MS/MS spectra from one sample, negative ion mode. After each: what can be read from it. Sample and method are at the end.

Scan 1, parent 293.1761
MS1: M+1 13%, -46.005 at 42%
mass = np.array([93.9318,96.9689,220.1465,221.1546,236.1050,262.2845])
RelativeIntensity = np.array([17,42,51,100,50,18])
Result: Ion formula C17H25O4-; adduct and structure open. Eluted at 11.4 min. Energy setting: 35.
Annotated peaks: 236.1050 C13H16O4-•; 221.1546 C14H21O2- loss of C3H4O2; 220.1465 C14H20O2-•

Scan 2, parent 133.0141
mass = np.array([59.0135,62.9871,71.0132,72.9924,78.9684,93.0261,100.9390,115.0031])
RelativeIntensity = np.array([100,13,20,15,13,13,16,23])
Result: Ion formula C4H5O5-; adduct and structure open. Eluted at 11.4 min. Energy setting: 35.
Annotated peaks: 115.0031 C4H3O4- loss of H2O; 72.9924 C2HO3- loss of C2H4O2; 71.0132 C3H3O2- loss of CH2O3; 59.0135 C2H3O2- loss of C2H2O3

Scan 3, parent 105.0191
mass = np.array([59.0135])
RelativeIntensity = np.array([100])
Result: Ion formula C3H5O4-; adduct and structure open. Eluted at 11.4 min. Energy setting: 35.
Annotated peaks: 59.0135 C2H3O2- loss of CH2O2

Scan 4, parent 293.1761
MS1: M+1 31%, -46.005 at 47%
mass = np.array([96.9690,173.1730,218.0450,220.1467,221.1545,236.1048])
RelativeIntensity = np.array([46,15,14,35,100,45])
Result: Ion formula C17H25O4-; adduct and structure open. Eluted at 11.3 min. Energy setting: 35.
Annotated peaks: 236.1048 C13H16O4-•; 221.1545 C14H21O2- loss of C3H4O2; 220.1467 C14H20O2-•

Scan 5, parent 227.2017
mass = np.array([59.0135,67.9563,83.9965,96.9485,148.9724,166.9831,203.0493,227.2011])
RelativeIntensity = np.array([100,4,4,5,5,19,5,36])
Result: C14H27O2-; most likely C14H28O2 as [M-H]-. No structure assigned. Likely class: Fatty Acyls. Eluted at 11.4 min. Energy setting: 35.
Chance of each structure for C14H28O2 [M-H]-: Dodecyl acetate, CCCCCCCCCCCCOC(C)=O 0.11; Myristic acid, CCCCCCCCCCCCCC(=O)O 0.10; other 0.79
Annotated peaks: 227.2011 C14H27O2- (precursor); 59.0135 C2H3O2-

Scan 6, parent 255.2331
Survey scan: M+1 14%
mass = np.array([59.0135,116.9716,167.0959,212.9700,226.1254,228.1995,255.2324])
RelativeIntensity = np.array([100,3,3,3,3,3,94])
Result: Ion formula C16H31O2-; adduct and structure open. Eluted at 11.1 min. Energy setting: 35.
Chance of each structure for C16H32O2 [M-H]-: Tetradecyl acetate, CCCCCCCCCCCCCCOC(C)=O 0.14; tetradecan-2-yl acetate, CCCCCCCCCCCCC(C)OC(C)=O 0.05; tetradecan-6-yl acetate, CCCCCCCCC(CCCCC)OC(C)=O 0.04; tetradecan-7-yl acetate, CCCCCCCC(CCCCCC)OC(C)=O 0.04; other 0.73
Annotated peaks: 255.2324 C16H31O2- (precursor); 59.0135 C2H3O2-

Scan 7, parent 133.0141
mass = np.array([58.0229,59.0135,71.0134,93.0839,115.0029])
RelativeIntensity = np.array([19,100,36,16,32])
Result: Ion formula C4H5O5-; adduct and structure open. Eluted at 11.5 min. Energy setting: 35.
Annotated peaks: 115.0029 C4H3O4- loss of H2O; 71.0134 C3H3O2- loss of CH2O3; 59.0135 C2H3O2- loss of C2H2O3

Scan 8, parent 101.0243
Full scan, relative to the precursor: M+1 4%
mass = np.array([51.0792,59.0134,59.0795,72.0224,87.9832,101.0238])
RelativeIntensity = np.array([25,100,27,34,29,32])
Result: Ion formula C4H5O3-; adduct and structure open. Eluted at 11.2 min. Energy setting: 35.
Annotated peaks: 101.0238 C4H5O3- (precursor); 59.0134 C2H3O2- loss of C2H2O

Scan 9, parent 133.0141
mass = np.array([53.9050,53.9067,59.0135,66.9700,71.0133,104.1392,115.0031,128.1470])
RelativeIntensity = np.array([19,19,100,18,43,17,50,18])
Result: Ion formula C4H5O5-; adduct and structure open. Eluted at 11.1 min. Energy setting: 35.
Annotated peaks: 115.0031 C4H3O4- loss of H2O; 71.0133 C3H3O2- loss of CH2O3; 59.0135 C2H3O2- loss of C2H2O3

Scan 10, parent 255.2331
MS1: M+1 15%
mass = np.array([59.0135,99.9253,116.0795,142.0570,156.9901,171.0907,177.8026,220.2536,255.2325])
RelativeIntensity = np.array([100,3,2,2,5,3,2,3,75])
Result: Ion formula C16H31O2-; adduct and structure open. Eluted at 11.5 min. Energy setting: 35.
Chance of each structure for C16H32O2 [M-H]-: Tetradecyl acetate, CCCCCCCCCCCCCCOC(C)=O 0.14; tetradecan-2-yl acetate, CCCCCCCCCCCCC(C)OC(C)=O 0.04; tetradecan-5-yl acetate, CCCCCCCCCC(CCCC)OC(C)=O 0.03; tetradecan-6-yl acetate, CCCCCCCCC(CCCCC)OC(C)=O 0.03; tetradecan-7-yl acetate, CCCCCCCC(CCCCCC)OC(C)=O 0.03; other 0.73
Annotated peaks: 255.2325 C16H31O2- (precursor); 59.0135 C2H3O2-

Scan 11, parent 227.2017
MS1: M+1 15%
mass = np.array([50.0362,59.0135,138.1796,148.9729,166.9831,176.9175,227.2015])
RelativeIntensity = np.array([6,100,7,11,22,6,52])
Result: C14H27O2-; most likely C14H28O2 as [M-H]-. No structure assigned. Likely class: Fatty Acyls. Eluted at 11.5 min. Energy setting: 35.
Chance of each structure for C14H28O2 [M-H]-: Dodecyl acetate, CCCCCCCCCCCCOC(C)=O 0.11; Myristic acid, CCCCCCCCCCCCCC(=O)O 0.10; other 0.79
Annotated peaks: 227.2015 C14H27O2- (precursor); 59.0135 C2H3O2-

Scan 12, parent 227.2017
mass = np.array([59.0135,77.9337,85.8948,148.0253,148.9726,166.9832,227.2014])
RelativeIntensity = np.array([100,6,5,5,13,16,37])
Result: C14H27O2-; most likely C14H28O2 as [M-H]-. No structure assigned. Likely class: Fatty Acyls. Eluted at 11.3 min. Energy setting: 35.
Chance of each structure for C14H28O2 [M-H]-: Dodecyl acetate, CCCCCCCCCCCCOC(C)=O 0.11; Myristic acid, CCCCCCCCCCCCCC(=O)O 0.10; other 0.79
Annotated peaks: 227.2014 C14H27O2- (precursor); 59.0135 C2H3O2-

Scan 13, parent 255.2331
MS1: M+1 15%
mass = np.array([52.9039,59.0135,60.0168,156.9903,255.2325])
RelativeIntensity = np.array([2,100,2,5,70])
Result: C16H31O2-; most likely C16H32O2 as [M-H]-. No structure assigned. Likely class: Fatty Acyls. Eluted at 11.5 min. Energy setting: 35.
Chance of each structure for C16H32O2 [M-H]-: Palmitic acid, CCCCCCCCCCCCCCCC(=O)O 0.30; Tetradecyl acetate, CCCCCCCCCCCCCCOC(C)=O 0.07; other 0.63
Annotated peaks: 255.2325 C16H31O2- (precursor); 59.0135 C2H3O2-

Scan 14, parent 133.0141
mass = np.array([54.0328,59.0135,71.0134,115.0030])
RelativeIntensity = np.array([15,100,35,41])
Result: Ion formula C4H5O5-; adduct and structure open. Eluted at 11.2 min. Energy setting: 35.
Annotated peaks: 115.0030 C4H3O4- loss of H2O; 71.0134 C3H3O2- loss of CH2O3; 59.0135 C2H3O2- loss of C2H2O3

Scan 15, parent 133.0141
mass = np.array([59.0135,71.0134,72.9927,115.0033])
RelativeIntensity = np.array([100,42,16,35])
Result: Ion formula C4H5O5-; adduct and structure open. Eluted at 11.3 min. Energy setting: 35.
Annotated peaks: 115.0033 C4H3O4- loss of H2O; 72.9927 C2HO3- loss of C2H4O2; 71.0134 C3H3O2- loss of CH2O3; 59.0135 C2H3O2- loss of C2H2O3

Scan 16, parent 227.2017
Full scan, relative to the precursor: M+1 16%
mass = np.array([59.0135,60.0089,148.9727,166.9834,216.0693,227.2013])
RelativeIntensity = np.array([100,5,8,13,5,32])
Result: C14H27O2-; most likely C14H28O2 as [M-H]-. No structure assigned. Likely class: Fatty Acyls. Eluted at 11.2 min. Energy setting: 35.
Chance of each structure for C14H28O2 [M-H]-: Dodecyl acetate, CCCCCCCCCCCCOC(C)=O 0.11; Myristic acid, CCCCCCCCCCCCCC(=O)O 0.10; other 0.79
Annotated peaks: 227.2013 C14H27O2- (precursor); 59.0135 C2H3O2-

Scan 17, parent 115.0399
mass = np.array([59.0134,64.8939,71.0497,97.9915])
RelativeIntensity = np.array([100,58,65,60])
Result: Ion formula C5H7O3-; adduct and structure open. Eluted at 11.5 min. Energy setting: 35.
Annotated peaks: 71.0497 C4H7O- loss of CO2; 59.0134 C2H3O2- loss of C3H4O

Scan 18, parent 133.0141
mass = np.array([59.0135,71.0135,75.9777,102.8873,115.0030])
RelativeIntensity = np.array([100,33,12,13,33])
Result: Ion formula C4H5O5-; adduct and structure open. Eluted at 11.6 min. Energy setting: 35.
Annotated peaks: 115.0030 C4H3O4- loss of H2O; 71.0135 C3H3O2- loss of CH2O3; 59.0135 C2H3O2- loss of C2H2O3

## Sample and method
Organism: Vibrio cholerae
Acquired on: Thermo Fusion Orbitrap
This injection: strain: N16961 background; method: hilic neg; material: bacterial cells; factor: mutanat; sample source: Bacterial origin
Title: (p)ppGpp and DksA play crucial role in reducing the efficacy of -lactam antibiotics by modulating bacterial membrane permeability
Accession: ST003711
